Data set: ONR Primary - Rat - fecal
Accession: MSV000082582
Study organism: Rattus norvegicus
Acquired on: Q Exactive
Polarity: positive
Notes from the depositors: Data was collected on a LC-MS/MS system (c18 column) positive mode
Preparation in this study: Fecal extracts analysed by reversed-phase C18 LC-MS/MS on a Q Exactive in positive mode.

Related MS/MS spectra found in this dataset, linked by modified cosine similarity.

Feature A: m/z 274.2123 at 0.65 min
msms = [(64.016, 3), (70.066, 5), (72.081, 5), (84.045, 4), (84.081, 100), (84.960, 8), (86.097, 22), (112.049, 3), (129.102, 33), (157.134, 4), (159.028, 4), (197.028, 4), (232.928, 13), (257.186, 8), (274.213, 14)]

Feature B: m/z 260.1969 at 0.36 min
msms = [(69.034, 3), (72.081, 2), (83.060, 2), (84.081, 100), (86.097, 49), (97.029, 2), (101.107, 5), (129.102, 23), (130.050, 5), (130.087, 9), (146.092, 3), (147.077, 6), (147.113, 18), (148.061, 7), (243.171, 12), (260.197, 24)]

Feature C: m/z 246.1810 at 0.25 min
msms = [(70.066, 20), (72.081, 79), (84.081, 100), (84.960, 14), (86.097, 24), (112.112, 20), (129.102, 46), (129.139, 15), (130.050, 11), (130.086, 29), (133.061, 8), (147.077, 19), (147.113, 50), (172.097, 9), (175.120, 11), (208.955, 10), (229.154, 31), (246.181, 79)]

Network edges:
A - B: 14.015 (+CH2)
B - C: 14.016 (+CH2)

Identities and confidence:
B: H-Lys-Leu-OH, CC(C)CC(NC(=O)C(N)CCCCN)C(=O)O or a close isomer (C12H25N3O3, [M+H]+).
A: Ion C13H28N3O3+, likely [M+H]+ of C13H27N3O3; structure open.
C: Ion C11H24N3O3+, likely [M+H]+ of C11H23N3O3; structure open.
